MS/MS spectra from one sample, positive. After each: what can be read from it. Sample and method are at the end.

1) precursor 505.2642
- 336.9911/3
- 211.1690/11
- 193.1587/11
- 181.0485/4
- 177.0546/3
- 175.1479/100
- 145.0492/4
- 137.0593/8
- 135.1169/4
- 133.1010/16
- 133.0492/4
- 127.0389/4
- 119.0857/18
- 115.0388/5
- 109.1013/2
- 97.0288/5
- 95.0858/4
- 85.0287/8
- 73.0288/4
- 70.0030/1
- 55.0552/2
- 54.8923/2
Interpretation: Composition C24H41O11+; not identified further. Retention time: 256 s.
Annotated peaks: 85.0287: C4H5O2+ | 97.0288: C5H5O2+ | 115.0388: C5H7O3+ | 119.0857: C9H11+ | 133.0492: C5H9O4+ | 133.1010: C10H13+ | 135.1169: C10H15+ | 137.0593: C8H9O2+ | 175.1479: C13H19+ | 181.0485: C9H9O4+ | 193.1587: C13H21O+ | 211.1690: C13H23O2+

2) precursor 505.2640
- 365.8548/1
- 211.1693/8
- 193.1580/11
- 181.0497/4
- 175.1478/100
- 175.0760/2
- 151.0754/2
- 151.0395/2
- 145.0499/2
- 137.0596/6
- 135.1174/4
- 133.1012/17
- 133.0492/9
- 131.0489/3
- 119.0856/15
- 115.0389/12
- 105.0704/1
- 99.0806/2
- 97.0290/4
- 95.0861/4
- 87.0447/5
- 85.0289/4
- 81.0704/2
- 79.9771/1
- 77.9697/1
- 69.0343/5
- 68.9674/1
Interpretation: Composition C24H41O11+; not identified further. Retention time: 259 s.
Annotated peaks: 69.0343: C4H5O+ | 87.0447: C4H7O2+ | 97.0290: C5H5O2+ | 115.0389: C5H7O3+ | 119.0856: C9H11+ | 133.0492: C5H9O4+ | 133.1012: C10H13+ | 137.0596: C8H9O2+ | 175.1478: C13H19+ | 193.1580: C13H21O+ | 211.1693: C13H23O2+

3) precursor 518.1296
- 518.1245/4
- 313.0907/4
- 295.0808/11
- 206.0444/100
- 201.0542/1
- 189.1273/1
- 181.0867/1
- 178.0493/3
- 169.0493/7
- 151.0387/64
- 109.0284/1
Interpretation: C24H24NO12+; most likely C24H23NO12 as [M+H]+. No structure assigned. Retention time: 263 s.
Annotated peaks: 151.0387: C8H7O3+ | 169.0493: C8H9O4+ | 206.0444: C10H8NO4+ | 295.0808: C14H15O7+ | 313.0907: C14H17O8+ | 518.1245: C24H24NO12+ precursor

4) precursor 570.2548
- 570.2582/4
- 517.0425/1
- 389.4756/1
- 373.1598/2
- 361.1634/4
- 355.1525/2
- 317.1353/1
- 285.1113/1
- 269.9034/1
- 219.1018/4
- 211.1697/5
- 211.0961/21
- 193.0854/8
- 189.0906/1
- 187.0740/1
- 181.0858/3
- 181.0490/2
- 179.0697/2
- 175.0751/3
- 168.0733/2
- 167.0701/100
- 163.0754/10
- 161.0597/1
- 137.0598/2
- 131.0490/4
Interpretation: C27H40NO12+; most likely C27H36O12 as [M+NH4]+. No structure assigned. Retention time: 265 s.
Annotated peaks: 163.0754: C10H11O2+ | 167.0701: C9H11O3+ | 193.0854: C11H13O3+ | 211.0961: C11H15O4+ | 211.1697: C13H23O2+ | 361.1634: C20H25O6+ | 570.2582: C27H40NO12+ precursor

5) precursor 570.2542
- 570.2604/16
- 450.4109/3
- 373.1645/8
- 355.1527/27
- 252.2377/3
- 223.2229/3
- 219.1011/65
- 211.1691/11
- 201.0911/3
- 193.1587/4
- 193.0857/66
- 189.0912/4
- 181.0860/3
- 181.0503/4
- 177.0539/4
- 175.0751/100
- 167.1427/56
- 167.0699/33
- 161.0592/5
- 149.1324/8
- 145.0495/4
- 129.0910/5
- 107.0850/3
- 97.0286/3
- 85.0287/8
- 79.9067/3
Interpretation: C27H40NO12+; most likely C27H36O12 as [M+NH4]+. No structure assigned. Retention time: 254 s.
Annotated peaks: 85.0287: C4H5O2+ | 129.0910: C7H13O2+ | 149.1324: C11H17+ | 161.0592: C10H9O2+ | 167.0699: C9H11O3+ | 167.1427: C11H19O+ | 175.0751: C11H11O2+ | 177.0539: C10H9O3+ | 181.0503: C9H9O4+ | 193.0857: C11H13O3+ | 193.1587: C13H21O+ | 211.1691: C13H23O2+ | 219.1011: C13H15O3+ | 373.1645: C21H25O6+ | 570.2604: C27H40NO12+ precursor

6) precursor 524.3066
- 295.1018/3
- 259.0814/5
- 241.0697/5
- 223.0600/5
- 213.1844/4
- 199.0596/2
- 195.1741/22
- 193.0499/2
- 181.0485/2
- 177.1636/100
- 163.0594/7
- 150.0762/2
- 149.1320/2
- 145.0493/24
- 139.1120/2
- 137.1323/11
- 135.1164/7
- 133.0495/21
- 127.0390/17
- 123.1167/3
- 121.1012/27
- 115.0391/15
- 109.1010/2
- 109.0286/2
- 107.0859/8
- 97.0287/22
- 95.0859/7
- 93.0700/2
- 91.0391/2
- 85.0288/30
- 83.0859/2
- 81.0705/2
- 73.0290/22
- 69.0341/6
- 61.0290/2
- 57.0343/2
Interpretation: C24H46NO11+; most likely C24H42O11 as [M+NH4]+. No structure assigned. Retention time: 262 s.
Annotated peaks: 69.0341: C4H5O+ | 73.0290: C3H5O2+ | 85.0288: C4H5O2+ | 95.0859: C7H11+ | 97.0287: C5H5O2+ | 107.0859: C8H11+ | 115.0391: C5H7O3+ | 121.1012: C9H13+ | 127.0390: C6H7O3+ | 133.0495: C5H9O4+ | 135.1164: C10H15+ | 137.1323: C10H17+ | 163.0594: C6H11O5+ | 177.1636: C13H21+ | 195.1741: C13H23O+ | 213.1844: C13H25O2+ | 223.0600: C11H11O5+ | 241.0697: C11H13O6+ | 259.0814: C11H15O7+

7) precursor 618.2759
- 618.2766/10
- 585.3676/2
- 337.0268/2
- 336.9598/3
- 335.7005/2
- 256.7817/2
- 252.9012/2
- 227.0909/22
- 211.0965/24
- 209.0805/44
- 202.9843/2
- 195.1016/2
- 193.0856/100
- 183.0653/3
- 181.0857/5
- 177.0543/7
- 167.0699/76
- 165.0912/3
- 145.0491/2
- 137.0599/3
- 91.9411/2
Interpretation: C28H44NO14+; most likely C28H40O14 as [M+NH4]+. No structure assigned. Retention time: 254 s.
Annotated peaks: 167.0699: C9H11O3+ | 177.0543: C10H9O3+ | 181.0857: C10H13O3+ | 193.0856: C11H13O3+ | 209.0805: C11H13O4+ | 211.0965: C11H15O4+ | 227.0909: C11H15O5+ | 618.2766: C28H44NO14+ precursor

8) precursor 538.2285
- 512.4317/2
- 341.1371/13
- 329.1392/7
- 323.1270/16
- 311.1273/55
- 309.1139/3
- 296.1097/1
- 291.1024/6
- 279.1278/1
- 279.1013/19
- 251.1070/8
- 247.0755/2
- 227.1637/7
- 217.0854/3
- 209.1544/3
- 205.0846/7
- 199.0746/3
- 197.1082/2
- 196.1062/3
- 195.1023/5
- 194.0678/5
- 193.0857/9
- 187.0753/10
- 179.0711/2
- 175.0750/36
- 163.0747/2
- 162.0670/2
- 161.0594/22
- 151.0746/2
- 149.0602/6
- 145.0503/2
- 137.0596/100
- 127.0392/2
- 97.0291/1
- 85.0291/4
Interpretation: [M+NH4]+ of C26H32O11. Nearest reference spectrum Dehydrodiconiferyl alcohol 4-O-beta-D-glucopyranoside, COc1cc(C2Oc3c(OC)cc(C=CCO)cc3C2CO)ccc1OC1OC(CO)C(O)C(O)C1O; the fit is partial, so an isomer is as likely. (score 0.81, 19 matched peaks). Retention time: 266 s.
Annotated peaks: 85.0291: C4H5O2+ | 137.0596: C8H9O2+ | 149.0602: C9H9O2+ | 161.0594: C10H9O2+ | 175.0750: C11H11O2+ | 187.0753: C12H11O2+ | 193.0857: C11H13O3+ | 199.0746: C13H11O2+ | 217.0854: C13H13O3+ | 247.0755: C17H11O2+ | 251.1070: C17H15O2+ | 279.1013: C18H15O3+ | 291.1024: C19H15O3+ | 311.1273: C19H19O4+ | 329.1392: C19H21O5+ | 341.1371: C20H21O5+

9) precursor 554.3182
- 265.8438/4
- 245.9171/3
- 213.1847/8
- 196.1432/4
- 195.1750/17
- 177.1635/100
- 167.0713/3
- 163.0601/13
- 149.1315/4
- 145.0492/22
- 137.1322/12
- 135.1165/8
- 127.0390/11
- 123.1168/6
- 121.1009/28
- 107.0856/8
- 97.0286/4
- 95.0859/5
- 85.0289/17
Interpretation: C25H48NO12+; most likely C25H44O12 as [M+NH4]+. No structure assigned. Retention time: 254 s.
Annotated peaks: 85.0289: C4H5O2+ | 95.0859: C7H11+ | 107.0856: C8H11+ | 121.1009: C9H13+ | 123.1168: C9H15+ | 127.0390: C6H7O3+ | 135.1165: C10H15+ | 137.1322: C10H17+ | 163.0601: C6H11O5+ | 177.1635: C13H21+ | 195.1750: C13H23O+ | 213.1847: C13H25O2+

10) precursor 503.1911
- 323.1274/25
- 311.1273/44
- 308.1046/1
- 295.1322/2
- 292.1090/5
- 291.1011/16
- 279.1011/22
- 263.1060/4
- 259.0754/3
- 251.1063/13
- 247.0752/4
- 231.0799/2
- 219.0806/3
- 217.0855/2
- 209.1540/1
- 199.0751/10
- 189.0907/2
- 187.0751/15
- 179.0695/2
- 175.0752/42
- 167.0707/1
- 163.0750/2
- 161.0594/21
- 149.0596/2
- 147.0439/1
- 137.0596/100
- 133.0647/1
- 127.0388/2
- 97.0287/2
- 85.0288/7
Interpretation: Composition C26H31O10+; not identified further. Retention time: 265 s.
Annotated peaks: 85.0288: C4H5O2+ | 137.0596: C8H9O2+ | 161.0594: C10H9O2+ | 175.0752: C11H11O2+ | 187.0751: C12H11O2+ | 199.0751: C13H11O2+ | 251.1063: C17H15O2+ | 263.1060: C18H15O2+ | 279.1011: C18H15O3+ | 291.1011: C19H15O3+ | 311.1273: C19H19O4+ | 323.1274: C20H19O4+

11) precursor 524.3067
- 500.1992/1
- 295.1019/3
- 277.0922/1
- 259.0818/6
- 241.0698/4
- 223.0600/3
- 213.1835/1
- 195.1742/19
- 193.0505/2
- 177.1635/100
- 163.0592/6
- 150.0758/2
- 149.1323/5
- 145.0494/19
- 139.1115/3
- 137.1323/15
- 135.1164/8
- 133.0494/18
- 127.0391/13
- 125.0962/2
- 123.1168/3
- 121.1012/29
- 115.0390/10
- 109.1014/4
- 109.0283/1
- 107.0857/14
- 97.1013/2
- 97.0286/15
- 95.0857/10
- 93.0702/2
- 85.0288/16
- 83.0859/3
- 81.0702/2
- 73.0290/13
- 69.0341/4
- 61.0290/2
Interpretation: C24H46NO11+; most likely C24H42O11 as [M+NH4]+. No structure assigned. Retention time: 261 s.
Annotated peaks: 73.0290: C3H5O2+ | 85.0288: C4H5O2+ | 95.0857: C7H11+ | 97.0286: C5H5O2+ | 107.0857: C8H11+ | 115.0390: C5H7O3+ | 121.1012: C9H13+ | 127.0391: C6H7O3+ | 133.0494: C5H9O4+ | 135.1164: C10H15+ | 137.1323: C10H17+ | 149.1323: C11H17+ | 163.0592: C6H11O5+ | 177.1635: C13H21+ | 195.1742: C13H23O+ | 259.0818: C11H15O7+

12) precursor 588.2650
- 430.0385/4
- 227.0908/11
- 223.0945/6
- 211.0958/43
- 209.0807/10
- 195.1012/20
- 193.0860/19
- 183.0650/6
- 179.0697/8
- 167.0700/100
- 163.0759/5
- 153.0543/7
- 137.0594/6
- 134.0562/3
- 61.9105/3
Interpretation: C27H42NO13+; most likely C27H38O13 as [M+NH4]+. No structure assigned. Retention time: 260 s.
Candidates for C27H38O13 [M+NH4]+, with the chance of each: COc1cc(C(O)C(CO)Oc2c(OC)cc(CCCO)cc2OC)ccc1OC1OC(CO)C(O)C(O)C1O, p=0.12 | none of these, p=0.88
Annotated peaks: 137.0594: C8H9O2+ | 153.0543: C8H9O3+ | 163.0759: C10H11O2+ | 167.0700: C9H11O3+ | 179.0697: C10H11O3+ | 183.0650: C9H11O4+ | 193.0860: C11H13O3+ | 195.1012: C11H15O3+ | 209.0807: C11H13O4+ | 211.0958: C11H15O4+ | 227.0908: C11H15O5+

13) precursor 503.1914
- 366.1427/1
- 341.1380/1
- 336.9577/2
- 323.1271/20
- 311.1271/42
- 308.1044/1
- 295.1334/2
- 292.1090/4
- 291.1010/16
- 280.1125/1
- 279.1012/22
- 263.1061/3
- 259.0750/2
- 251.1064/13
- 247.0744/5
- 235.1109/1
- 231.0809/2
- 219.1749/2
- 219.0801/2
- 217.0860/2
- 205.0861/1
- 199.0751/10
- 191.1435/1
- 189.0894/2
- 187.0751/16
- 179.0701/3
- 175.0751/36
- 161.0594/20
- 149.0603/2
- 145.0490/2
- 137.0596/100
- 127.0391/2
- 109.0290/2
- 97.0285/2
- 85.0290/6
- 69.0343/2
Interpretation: Composition C26H31O10+; not identified further. Retention time: 263 s.
Annotated peaks: 85.0290: C4H5O2+ | 137.0596: C8H9O2+ | 161.0594: C10H9O2+ | 175.0751: C11H11O2+ | 187.0751: C12H11O2+ | 199.0751: C13H11O2+ | 247.0744: C17H11O2+ | 251.1064: C17H15O2+ | 279.1012: C18H15O3+ | 291.1010: C19H15O3+ | 311.1271: C19H19O4+ | 323.1271: C20H19O4+

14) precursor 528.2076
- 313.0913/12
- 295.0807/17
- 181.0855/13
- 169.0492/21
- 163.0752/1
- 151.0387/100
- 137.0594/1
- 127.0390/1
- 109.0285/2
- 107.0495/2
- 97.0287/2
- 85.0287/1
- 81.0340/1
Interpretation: C24H34NO12+; most likely C24H30O12 as [M+NH4]+. No structure assigned. Retention time: 257 s.
Annotated peaks: 151.0387: C8H7O3+ | 169.0492: C8H9O4+ | 181.0855: C10H13O3+ | 295.0807: C14H15O7+ | 313.0913: C14H17O8+

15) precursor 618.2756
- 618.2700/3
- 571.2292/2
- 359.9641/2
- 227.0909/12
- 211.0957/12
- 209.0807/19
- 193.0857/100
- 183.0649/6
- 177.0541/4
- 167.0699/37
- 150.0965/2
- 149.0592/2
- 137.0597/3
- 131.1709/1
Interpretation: C28H44NO14+; most likely C28H40O14 as [M+NH4]+. No structure assigned. Retention time: 255 s.
Annotated peaks: 167.0699: C9H11O3+ | 183.0649: C9H11O4+ | 193.0857: C11H13O3+ | 209.0807: C11H13O4+ | 211.0957: C11H15O4+ | 227.0909: C11H15O5+ | 618.2700: C28H44NO14+ precursor

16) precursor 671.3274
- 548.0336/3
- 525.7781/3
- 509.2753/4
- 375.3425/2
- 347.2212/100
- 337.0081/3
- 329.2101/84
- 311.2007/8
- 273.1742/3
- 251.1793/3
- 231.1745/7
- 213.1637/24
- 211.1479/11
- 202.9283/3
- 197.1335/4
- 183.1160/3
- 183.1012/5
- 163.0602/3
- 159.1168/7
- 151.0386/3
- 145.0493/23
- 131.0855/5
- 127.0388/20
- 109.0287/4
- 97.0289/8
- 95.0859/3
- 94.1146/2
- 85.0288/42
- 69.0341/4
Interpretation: C33H51O14+; most likely C33H50O14 as [M+H]+. No structure assigned. Likely class: Steroids and steroid derivatives. Retention time: 257 s.
Annotated peaks: 85.0288: C4H5O2+ | 97.0289: C5H5O2+ | 127.0388: C6H7O3+ | 131.0855: C10H11+ | 159.1168: C12H15+ | 183.1012: C10H15O3+ | 211.1479: C16H19+ | 213.1637: C16H21+ | 231.1745: C16H23O+ | 311.2007: C21H27O2+ | 329.2101: C21H29O3+ | 347.2212: C21H31O4+

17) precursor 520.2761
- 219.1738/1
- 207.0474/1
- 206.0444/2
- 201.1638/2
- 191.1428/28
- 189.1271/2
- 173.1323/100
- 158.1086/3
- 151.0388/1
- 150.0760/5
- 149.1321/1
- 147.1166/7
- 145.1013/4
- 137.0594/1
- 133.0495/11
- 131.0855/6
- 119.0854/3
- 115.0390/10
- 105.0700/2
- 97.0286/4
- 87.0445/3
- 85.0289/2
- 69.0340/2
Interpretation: Composition C24H42NO11+; not identified further. Likely class: Fatty Acyls. Retention time: 263 s.
Annotated peaks: 115.0390: C5H7O3+ | 131.0855: C10H11+ | 133.0495: C5H9O4+ | 145.1013: C11H13+ | 147.1166: C11H15+ | 150.0760: C5H12NO4+ | 173.1323: C13H17+ | 191.1428: C13H19O+

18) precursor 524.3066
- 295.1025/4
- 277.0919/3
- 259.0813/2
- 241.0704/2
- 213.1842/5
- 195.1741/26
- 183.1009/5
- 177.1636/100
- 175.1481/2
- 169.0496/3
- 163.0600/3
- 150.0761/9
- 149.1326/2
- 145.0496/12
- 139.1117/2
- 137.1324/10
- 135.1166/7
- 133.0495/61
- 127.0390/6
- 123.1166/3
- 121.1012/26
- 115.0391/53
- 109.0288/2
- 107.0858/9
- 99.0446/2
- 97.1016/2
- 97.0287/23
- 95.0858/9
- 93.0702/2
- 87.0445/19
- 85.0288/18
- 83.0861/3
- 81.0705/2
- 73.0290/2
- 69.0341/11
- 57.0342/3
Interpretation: Level 2: C24H42O11 | [M+NH4]+ | CC(O)C=CC1C(C)CC(OC2OC(COC3OCC(O)(CO)C3O)C(O)C(O)C2O)CC1(C)C A positional isomer or stereoisomer could give the same spectrum. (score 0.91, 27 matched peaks). Retention time: 264 s.
Annotated peaks: 57.0342: C3H5O+ | 69.0341: C4H5O+ | 81.0705: C6H9+ | 83.0861: C6H11+ | 85.0288: C4H5O2+ | 87.0445: C4H7O2+ | 93.0702: C7H9+ | 95.0858: C7H11+ | 97.0287: C5H5O2+ | 107.0858: C8H11+ | 115.0391: C5H7O3+ | 121.1012: C9H13+ | 127.0390: C6H7O3+ | 133.0495: C5H9O4+ | 135.1166: C10H15+ | 137.1324: C10H17+ | 150.0761: C5H12NO4+ | 163.0600: C6H11O5+ | 177.1636: C13H21+ | 195.1741: C13H23O+ | 213.1842: C13H25O2+ | 241.0704: C11H13O6+ | 259.0813: C11H15O7+ | 277.0919: C11H17O8+ | 295.1025: C11H19O9+

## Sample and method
Organism: Pachypodium succulentum
Mass spectrometer: Orbitrap Fusion
Study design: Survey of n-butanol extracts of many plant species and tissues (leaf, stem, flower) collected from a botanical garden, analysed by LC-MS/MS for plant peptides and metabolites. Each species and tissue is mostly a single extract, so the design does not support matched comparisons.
Material: stem
Setting: botanical garden, adult live plants
Title: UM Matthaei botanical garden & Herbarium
Tags: Plant peptides
Repository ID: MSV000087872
